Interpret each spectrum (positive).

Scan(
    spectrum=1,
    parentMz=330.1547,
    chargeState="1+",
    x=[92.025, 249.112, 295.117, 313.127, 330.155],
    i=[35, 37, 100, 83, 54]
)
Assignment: Composition C15H24NO7+; not identified further.
Peaks: m/z 330.155 C15H24NO7+ precursor; m/z 313.127 C15H21O7+ (NH3 lost); m/z 295.117 C15H19O6+ (H2O + NH3 lost); m/z 249.112 C14H17O4+ (CH7NO3 lost); m/z 92.025 C6H4O+•

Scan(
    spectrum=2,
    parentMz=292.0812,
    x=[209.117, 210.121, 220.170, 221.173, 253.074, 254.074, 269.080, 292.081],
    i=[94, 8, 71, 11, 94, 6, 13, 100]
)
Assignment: Unassigned.

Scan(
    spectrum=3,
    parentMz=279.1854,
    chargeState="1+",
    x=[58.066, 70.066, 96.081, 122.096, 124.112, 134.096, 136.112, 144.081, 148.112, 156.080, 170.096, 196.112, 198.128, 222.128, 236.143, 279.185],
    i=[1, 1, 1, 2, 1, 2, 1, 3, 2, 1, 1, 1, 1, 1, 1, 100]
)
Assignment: Composition C19H23N2+; not identified further.
Peaks: m/z 279.185 C19H23N2+ precursor; m/z 236.143 C17H18N+ (C2H5N lost); m/z 222.128 C16H16N+ (C3H7N lost); m/z 198.128 C14H16N+ (C5H7N lost); m/z 196.112 C14H14N+ (C5H9N lost); m/z 170.096 C12H12N+ (C7H11N lost); m/z 156.080 C11H10N+ (C8H13N lost); m/z 148.112 C10H14N+ (C9H9N lost); m/z 144.081 C10H10N+ (C9H13N lost); m/z 136.112 C9H14N+ (C10H9N lost); m/z 134.096 C9H12N+ (C10H11N lost); m/z 124.112 C8H14N+ (C11H9N lost); m/z 122.096 C8H12N+ (C11H11N lost); m/z 96.081 C6H10N+ (C13H13N lost); m/z 70.066 C4H8N+; m/z 58.066 C3H8N+

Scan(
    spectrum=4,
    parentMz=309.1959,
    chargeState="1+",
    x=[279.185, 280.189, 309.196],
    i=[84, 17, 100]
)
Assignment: Composition C20H25N2O+; not identified further.
Peaks: m/z 309.196 C20H25N2O+ precursor; m/z 279.185 C19H23N2+ (CH2O lost)

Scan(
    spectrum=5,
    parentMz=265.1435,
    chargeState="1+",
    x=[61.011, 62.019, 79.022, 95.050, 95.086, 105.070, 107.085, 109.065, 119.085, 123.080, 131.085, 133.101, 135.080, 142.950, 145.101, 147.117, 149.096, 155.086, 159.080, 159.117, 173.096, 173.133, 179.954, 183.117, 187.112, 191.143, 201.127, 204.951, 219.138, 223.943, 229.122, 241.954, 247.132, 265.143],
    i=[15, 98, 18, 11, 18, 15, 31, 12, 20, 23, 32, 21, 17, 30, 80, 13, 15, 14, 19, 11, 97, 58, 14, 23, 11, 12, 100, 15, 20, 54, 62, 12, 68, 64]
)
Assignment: Composition C15H21O4+; not identified further. Likely class: Prenol lipids.
Peaks: m/z 265.143 C15H21O4+ precursor; m/z 247.132 C15H19O3+ (H2O lost); m/z 229.122 C15H17O2+ (2 H2O lost); m/z 219.138 C14H19O2+ (CH2O2 lost); m/z 201.127 C14H17O+ (CH2O2 + H2O lost); m/z 191.143 C13H19O+ (C2H2O3 lost); m/z 187.112 C13H15O+ (C2H6O3 lost); m/z 183.117 C14H15+ (CH6O4 lost); m/z 173.133 C13H17+ (C2H4O4 lost); m/z 173.096 C12H13O+ (C3H8O3 lost); m/z 159.117 C12H15+ (C3H6O4 lost); m/z 159.080 C11H11O+ (C4H10O3 lost); m/z 155.086 C12H11+ (C3H10O4 lost); m/z 149.096 C10H13O+ (C5H8O3 lost); m/z 147.117 C11H15+ (C4H6O4 lost); m/z 145.101 C11H13+ (C4H8O4 lost); m/z 135.080 C9H11O+ (C6H10O3 lost); m/z 133.101 C10H13+ (C5H8O4 lost); m/z 131.085 C10H11+ (C5H10O4 lost); m/z 123.080 C8H11O+ (C7H10O3 lost); m/z 119.085 C9H11+ (C6H10O4 lost); m/z 109.065 C7H9O+ (C8H12O3 lost); m/z 107.085 C8H11+ (C7H10O4 lost); m/z 105.070 C8H9+ (C7H12O4 lost); m/z 95.086 C7H11+ (C8H10O4 lost); m/z 95.050 C6H7O+ (C9H14O3 lost)

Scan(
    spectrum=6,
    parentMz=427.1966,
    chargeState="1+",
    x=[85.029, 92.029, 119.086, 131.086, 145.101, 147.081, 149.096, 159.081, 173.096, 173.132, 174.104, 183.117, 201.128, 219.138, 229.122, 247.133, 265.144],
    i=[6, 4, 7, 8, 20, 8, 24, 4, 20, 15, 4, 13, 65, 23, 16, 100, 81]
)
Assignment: Composition C21H31O9+; not identified further.
Peaks: m/z 265.144 C15H21O4+ (C6H10O5 lost); m/z 247.133 C15H19O3+ (C6H12O6 lost); m/z 229.122 C15H17O2+ (C6H14O7 lost); m/z 219.138 C14H19O2+; m/z 201.128 C14H17O+; m/z 183.117 C14H15+; m/z 173.132 C13H17+; m/z 173.096 C12H13O+; m/z 159.081 C11H11O+; m/z 149.096 C10H13O+; m/z 147.081 C10H11O+; m/z 145.101 C11H13+; m/z 131.086 C10H11+; m/z 119.086 C9H11+; m/z 85.029 C4H5O2+

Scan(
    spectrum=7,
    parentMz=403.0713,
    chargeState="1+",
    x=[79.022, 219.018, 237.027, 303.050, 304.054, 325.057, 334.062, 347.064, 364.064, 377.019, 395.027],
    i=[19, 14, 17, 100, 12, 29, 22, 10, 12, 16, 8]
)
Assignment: Level 4: C20H13F3N2O2S | [M+H]+.
Peaks: m/z 347.064 C20H12FN2OS+ (H2F2O lost); m/z 334.062 C18H13F3OS+•; m/z 325.057 C18H8F3N2O+ (C2H6OS lost); m/z 237.027 C11H4F3N2O+ (C9H10OS lost); m/z 79.022 C2H7OS+

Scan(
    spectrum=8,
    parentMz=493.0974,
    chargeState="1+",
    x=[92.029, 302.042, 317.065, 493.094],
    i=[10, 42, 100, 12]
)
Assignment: C22H21O13+; most likely C22H20O13 as [M+H]+. No structure assigned. Likely class: Flavonoids.
Peaks: m/z 493.094 C22H21O13+ precursor; m/z 317.065 C16H13O7+ (C6H8O6 lost); m/z 302.042 C15H10O7+•

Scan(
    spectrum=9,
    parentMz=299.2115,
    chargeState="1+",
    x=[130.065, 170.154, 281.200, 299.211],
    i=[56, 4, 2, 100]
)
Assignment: C19H27N2O+; most likely C19H26N2O as [M+H]+. No structure assigned.
Possible structures for C19H26N2O [M+H]+ (probability): CCC1CN2CCC1CC2C(O)C1CC=Nc2ccccc21 16%; none of these 84%
Peaks: m/z 299.211 C19H27N2O+ precursor; m/z 170.154 C10H20NO+ (C9H7N lost); m/z 130.065 C9H8N+ (C10H19NO lost)

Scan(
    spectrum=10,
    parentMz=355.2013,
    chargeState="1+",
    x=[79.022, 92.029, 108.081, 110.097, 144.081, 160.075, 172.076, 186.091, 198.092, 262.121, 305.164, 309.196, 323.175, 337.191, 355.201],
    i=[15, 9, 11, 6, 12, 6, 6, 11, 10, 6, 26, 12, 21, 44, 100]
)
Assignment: Composition C21H27N2O3+; not identified further.
Peaks: m/z 355.201 C21H27N2O3+ precursor; m/z 337.191 C21H25N2O2+ (H2O lost); m/z 323.175 C20H23N2O2+ (CH4O lost); m/z 309.196 C20H25N2O+ (CH2O2 lost); m/z 305.164 C20H21N2O+ (CH6O2 lost); m/z 198.092 C13H12NO+ (C8H15NO2 lost); m/z 186.091 C12H12NO+ (C9H15NO2 lost); m/z 172.076 C11H10NO+ (C10H17NO2 lost); m/z 160.075 C10H10NO+ (C11H17NO2 lost); m/z 144.081 C10H10N+; m/z 110.097 C7H12N+; m/z 108.081 C7H10N+

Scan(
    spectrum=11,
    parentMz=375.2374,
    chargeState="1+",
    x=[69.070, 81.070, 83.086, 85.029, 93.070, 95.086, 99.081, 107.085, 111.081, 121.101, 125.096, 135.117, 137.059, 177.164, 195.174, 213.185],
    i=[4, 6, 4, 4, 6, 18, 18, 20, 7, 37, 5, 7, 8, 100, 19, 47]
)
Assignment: Composition C19H35O7+; not identified further. Likely class: Prenol lipids.
Peaks: m/z 213.185 C13H25O2+ (C6H10O5 lost); m/z 195.174 C13H23O+ (C6H12O6 lost); m/z 177.164 C13H21+ (C6H14O7 lost); m/z 137.059 C8H9O2+; m/z 135.117 C10H15+; m/z 125.096 C8H13O+; m/z 121.101 C9H13+; m/z 111.081 C7H11O+; m/z 107.085 C8H11+; m/z 99.081 C6H11O+; m/z 95.086 C7H11+; m/z 93.070 C7H9+; m/z 85.029 C4H5O2+; m/z 83.086 C6H11+; m/z 81.070 C6H9+; m/z 69.070 C5H9+

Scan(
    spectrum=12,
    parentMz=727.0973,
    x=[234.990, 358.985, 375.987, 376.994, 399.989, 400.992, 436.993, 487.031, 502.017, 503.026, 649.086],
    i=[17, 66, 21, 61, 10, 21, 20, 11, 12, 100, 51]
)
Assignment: Not annotated.

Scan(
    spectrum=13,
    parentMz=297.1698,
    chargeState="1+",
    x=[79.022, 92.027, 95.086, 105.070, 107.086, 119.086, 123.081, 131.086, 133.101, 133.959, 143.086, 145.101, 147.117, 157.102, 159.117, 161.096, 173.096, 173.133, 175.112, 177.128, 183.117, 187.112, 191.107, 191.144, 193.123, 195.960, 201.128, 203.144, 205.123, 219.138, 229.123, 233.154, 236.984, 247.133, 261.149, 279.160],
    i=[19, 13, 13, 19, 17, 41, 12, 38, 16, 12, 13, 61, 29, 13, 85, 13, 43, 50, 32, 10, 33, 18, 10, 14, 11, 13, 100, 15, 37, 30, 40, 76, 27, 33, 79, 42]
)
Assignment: Composition C16H25O5+; not identified further.
Peaks: m/z 279.160 C16H23O4+ (H2O lost); m/z 261.149 C16H21O3+ (2 H2O lost); m/z 247.133 C15H19O3+ (CH6O2 lost); m/z 233.154 C15H21O2+ (CH2O2 + H2O lost); m/z 229.123 C15H17O2+ (CH8O3 lost); m/z 219.138 C14H19O2+ (C2H6O3 lost); m/z 205.123 C13H17O2+ (C3H8O3 lost); m/z 203.144 C14H19O+ (C2H6O4 lost); m/z 201.128 C14H17O+ (C2H8O4 lost); m/z 193.123 C12H17O2+ (C4H8O3 lost); m/z 191.144 C13H19O+ (C3H6O4 lost); m/z 191.107 C12H15O2+ (C4H10O3 lost); m/z 187.112 C13H15O+ (C3H10O4 lost); m/z 183.117 C14H15+ (C2H10O5 lost); m/z 177.128 C12H17O+ (C4H8O4 lost); m/z 175.112 C12H15O+ (C4H10O4 lost); m/z 173.133 C13H17+ (C3H8O5 lost); m/z 161.096 C11H13O+ (C5H12O4 lost); m/z 159.117 C12H15+ (C4H10O5 lost); m/z 157.102 C12H13+ (C4H12O5 lost); m/z 147.117 C11H15+ (C5H10O5 lost); m/z 145.101 C11H13+ (C5H12O5 lost); m/z 143.086 C11H11+ (C5H14O5 lost); m/z 133.101 C10H13+ (C6H12O5 lost); m/z 131.086 C10H11+ (C6H14O5 lost); m/z 123.081 C8H11O+ (C8H14O4 lost); m/z 119.086 C9H11+ (C7H14O5 lost); m/z 107.086 C8H11+ (C8H14O5 lost); m/z 105.070 C8H9+ (C8H16O5 lost); m/z 95.086 C7H11+

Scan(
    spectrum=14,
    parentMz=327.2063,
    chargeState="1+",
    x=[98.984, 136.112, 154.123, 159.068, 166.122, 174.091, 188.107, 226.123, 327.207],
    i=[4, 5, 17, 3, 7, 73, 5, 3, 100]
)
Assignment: C20H27N2O2+; most likely C20H26N2O2 as [M+H]+. No structure assigned. Likely class: Indoles and derivatives.
Peaks: m/z 327.207 C20H27N2O2+ precursor; m/z 226.123 C15H16NO+ (C5H11NO lost); m/z 188.107 C12H14NO+ (C8H13NO lost); m/z 174.091 C11H12NO+ (C9H15NO lost); m/z 166.122 C10H16NO+ (C10H11NO lost); m/z 154.123 C9H16NO+ (C11H11NO lost); m/z 136.112 C9H14N+ (C11H13NO2 lost)

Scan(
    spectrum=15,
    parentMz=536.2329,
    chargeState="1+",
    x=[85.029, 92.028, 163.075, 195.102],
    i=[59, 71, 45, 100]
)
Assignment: C23H38NO13+; most likely C23H34O13 as [M+NH4]+. No structure assigned.
Peaks: m/z 195.102 C11H15O3+; m/z 163.075 C10H11O2+; m/z 85.029 C4H5O2+

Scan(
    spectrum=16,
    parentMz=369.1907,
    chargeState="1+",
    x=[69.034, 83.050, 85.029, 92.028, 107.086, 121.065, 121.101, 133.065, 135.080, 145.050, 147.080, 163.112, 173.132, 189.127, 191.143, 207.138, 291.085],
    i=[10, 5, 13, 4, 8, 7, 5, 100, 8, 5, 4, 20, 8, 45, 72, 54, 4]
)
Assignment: Composition C19H29O7+; not identified further.
Peaks: m/z 207.138 C13H19O2+ (C6H10O5 lost); m/z 191.143 C13H19O+ (C6H10O6 lost); m/z 189.127 C13H17O+ (C6H12O6 lost); m/z 173.132 C13H17+ (C6H12O7 lost); m/z 163.112 C11H15O+; m/z 147.080 C10H11O+; m/z 145.050 C6H9O4+; m/z 135.080 C9H11O+; m/z 133.065 C9H9O+; m/z 121.101 C9H13+; m/z 121.065 C8H9O+; m/z 107.086 C8H11+; m/z 85.029 C4H5O2+; m/z 83.050 C5H7O+; m/z 69.034 C4H5O+

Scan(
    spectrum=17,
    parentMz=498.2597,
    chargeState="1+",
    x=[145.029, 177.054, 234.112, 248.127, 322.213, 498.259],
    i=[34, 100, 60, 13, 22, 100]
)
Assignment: Di-feruloyl-spermidine, COc1cc(C=CC(=O)NCCCCNCCCNC(=O)C=Cc2ccc(O)c(OC)c2)ccc1O or a close isomer (C27H35N3O6, [M+H]+). Likely class: Phenols.
Possible structures for C27H35N3O6 [M+H]+ (probability): Di-feruloyl-spermidine, COc1cc(C=CC(=O)NCCCCNCCCNC(=O)C=Cc2ccc(O)c(OC)c2)ccc1O 41%; COc1cc(C=CC(=O)NCCCN(CCCCN)C(=O)C=Cc2ccc(O)c(OC)c2)ccc1O 14%; COc1cc(C=CC(=O)NCCCCN(CCCN)C(=O)C=Cc2ccc(O)c(OC)c2)ccc1O 10%; none of these 35%
Peaks: m/z 498.259 C27H36N3O6+ precursor; m/z 322.213 C17H28N3O3+ (C10H8O3 lost); m/z 234.112 C13H16NO3+; m/z 177.054 C10H9O3+; m/z 145.029 C9H5O2+

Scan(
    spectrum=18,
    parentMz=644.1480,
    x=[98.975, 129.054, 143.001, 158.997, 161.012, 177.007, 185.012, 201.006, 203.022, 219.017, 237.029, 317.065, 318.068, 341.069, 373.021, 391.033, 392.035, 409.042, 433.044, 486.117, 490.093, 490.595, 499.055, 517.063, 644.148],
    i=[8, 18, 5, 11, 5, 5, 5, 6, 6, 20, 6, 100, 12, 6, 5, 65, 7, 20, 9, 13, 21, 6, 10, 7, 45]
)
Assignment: No annotation.
